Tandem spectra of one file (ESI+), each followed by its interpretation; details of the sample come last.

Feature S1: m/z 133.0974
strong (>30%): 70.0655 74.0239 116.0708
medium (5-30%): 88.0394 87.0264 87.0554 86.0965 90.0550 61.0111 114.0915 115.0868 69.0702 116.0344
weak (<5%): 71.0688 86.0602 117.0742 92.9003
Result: The ion is C5H13N2O2+. Another ion of the same compound would help confirm this. Estimated probability 0.95. RT = 0.3 min

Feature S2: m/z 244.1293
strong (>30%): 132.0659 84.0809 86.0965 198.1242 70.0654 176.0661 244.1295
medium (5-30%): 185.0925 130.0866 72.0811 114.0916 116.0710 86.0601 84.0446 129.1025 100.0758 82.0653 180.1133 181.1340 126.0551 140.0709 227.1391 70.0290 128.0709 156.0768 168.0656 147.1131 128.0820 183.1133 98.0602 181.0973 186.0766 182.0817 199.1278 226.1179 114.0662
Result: C10H18N3O4+; most likely C10H17N3O4 as [M+H]+. No structure assigned. Estimated probability 0.84. RT = 0.4 min

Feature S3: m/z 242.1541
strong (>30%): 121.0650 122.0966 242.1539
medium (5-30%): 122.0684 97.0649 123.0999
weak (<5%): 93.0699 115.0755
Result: Main product ions: 122.0966 C8H12N+, 121.0650 C8H9O+, 97.0649 C6H9O+. The ion is C16H20NO+. Estimated probability 1.00. RT = 2.3 min

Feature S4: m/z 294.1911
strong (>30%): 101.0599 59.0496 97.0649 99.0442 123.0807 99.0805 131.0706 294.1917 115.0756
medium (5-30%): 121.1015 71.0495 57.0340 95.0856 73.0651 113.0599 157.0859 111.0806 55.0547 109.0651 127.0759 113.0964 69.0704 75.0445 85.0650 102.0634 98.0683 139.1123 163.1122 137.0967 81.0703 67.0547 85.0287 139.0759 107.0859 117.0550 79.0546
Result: C13H28NO6+; most likely C13H24O6 as [M+NH4]+. No structure assigned. Estimated probability 0.92. RT = 2.8 min

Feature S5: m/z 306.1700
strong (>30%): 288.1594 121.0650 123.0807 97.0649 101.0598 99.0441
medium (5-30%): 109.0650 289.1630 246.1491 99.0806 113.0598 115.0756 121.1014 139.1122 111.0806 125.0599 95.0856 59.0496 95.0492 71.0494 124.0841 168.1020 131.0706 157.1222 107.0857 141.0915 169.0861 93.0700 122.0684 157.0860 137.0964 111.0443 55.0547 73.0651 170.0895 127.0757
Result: C17H24NO4+; most likely C17H23NO4 as [M+H]+. No structure assigned. Estimated probability 0.84. RT = 3.2 min

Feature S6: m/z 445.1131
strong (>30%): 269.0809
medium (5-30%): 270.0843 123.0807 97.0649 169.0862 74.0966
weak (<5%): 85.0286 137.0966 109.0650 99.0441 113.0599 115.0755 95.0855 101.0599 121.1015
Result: C22H21O10+; most likely C22H20O10 as [M+H]+. No structure assigned. Estimated probability 0.98. RT = 3.6 min

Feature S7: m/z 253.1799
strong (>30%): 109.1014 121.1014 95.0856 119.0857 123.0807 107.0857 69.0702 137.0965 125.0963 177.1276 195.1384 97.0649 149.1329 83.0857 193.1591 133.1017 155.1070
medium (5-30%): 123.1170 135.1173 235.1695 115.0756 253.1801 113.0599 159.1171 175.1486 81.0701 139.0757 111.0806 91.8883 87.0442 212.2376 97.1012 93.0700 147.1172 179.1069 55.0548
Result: Peaks explained: 119.0857 C9H11+, 109.1014 C8H13+, 107.0857 C8H11+, 95.0856 C7H11+. Level 3: related to the [M+H-H2O]+ ion of 1-methyl-4-(6-methylhept-5-en-2-yl)-2,3-dioxabicyclo[2.2.2]oct-5-ene, CC(C)=CCCC(C)C12C=CC(C)(CC1)OO2, with +H2O2 (+34.0055 Da). Ion formula C15H25O3+. The link is tentative. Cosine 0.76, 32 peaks. RT = 4.3 min

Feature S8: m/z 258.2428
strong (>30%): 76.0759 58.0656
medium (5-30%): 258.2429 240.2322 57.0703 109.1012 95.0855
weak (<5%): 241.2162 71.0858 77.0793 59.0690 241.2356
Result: Main product ions: 76.0759 C3H10NO+, 58.0656 C3H8N+. C15H32NO2+; most likely C15H31NO2 as [M+H]+. No structure assigned. Estimated probability 0.99. RT = 5.1 min.
Ranked candidates for C15H31NO2 [M+H]+: Lauric isopropanolamide, CCCCCCCCCCCC(=O)NCC(C)O: 30%; N-(3-hydroxypropyl)dodecanamide, CCCCCCCCCCCC(=O)NCCCO: 3%; something else: 67%

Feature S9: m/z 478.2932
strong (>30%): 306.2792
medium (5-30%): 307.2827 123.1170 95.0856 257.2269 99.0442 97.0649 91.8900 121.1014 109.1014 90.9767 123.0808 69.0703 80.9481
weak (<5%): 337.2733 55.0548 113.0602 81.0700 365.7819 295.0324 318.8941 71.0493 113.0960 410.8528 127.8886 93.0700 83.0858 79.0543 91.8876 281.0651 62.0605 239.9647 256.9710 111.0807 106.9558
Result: Fragments: 306.2792 C20H36NO+, 257.2269 C19H29+, 123.1170 C9H15+, 95.0856 C7H11+. C23H45NO7P+; most likely C23H44NO7P as [M+H]+. No structure assigned. Likely class: Glycerophospholipids. Estimated probability 0.94. RT = 5.1 min.
Ranked candidates for C23H44NO7P [M+H]+: GP-NAE 18:2, CCCCCC=CCC=CCCCCCCCC(=O)NCCOP(=O)(O)OCC(O)CO: 43%; CCCCCC=CCC=CCCCCCCCC(=O)C(CN)OP(=O)(O)OCC(O)CO: 5%; something else: 52%

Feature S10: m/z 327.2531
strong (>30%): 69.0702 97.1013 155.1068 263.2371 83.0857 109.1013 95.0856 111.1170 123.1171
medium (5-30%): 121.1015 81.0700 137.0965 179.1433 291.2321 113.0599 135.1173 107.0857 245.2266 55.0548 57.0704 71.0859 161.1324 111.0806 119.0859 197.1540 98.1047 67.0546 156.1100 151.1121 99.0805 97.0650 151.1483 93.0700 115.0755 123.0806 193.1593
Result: Fragment formulas: 263.2371 C18H31O+, 155.1068 C9H15O2+, 109.1013 C8H13+, 97.1013 C7H13+, 83.0857 C6H11+, 69.0702 C5H9+. C19H35O4+; most likely C19H34O4 as [M+H]+. No structure assigned. Estimated probability 0.81. RT = 5.2 min

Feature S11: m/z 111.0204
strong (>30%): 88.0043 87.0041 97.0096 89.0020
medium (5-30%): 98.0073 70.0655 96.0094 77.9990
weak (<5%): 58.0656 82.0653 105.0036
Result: No confident match or formula. RT = 6.0 min

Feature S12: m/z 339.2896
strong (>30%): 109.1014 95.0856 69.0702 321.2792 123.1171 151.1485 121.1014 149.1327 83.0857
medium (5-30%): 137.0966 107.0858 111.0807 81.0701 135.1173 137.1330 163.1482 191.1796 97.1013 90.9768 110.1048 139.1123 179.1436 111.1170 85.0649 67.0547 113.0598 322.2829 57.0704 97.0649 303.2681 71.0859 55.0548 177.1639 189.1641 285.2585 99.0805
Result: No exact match. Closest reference: FA 18:1 ([M+H]+ 283.2632), shifted by +56.0262 (+C3H4O). Likely C21H38O3, observed as [M+H]+. Treat the relationship as a lead only. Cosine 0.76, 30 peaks. RT = 6.0 min

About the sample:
Organism: Mus musculus
Acquired on: Q Exactive
Treatment: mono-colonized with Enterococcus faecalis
Material: feces
Dataset: Mono-Colonized GF Reporter Mice
Accession: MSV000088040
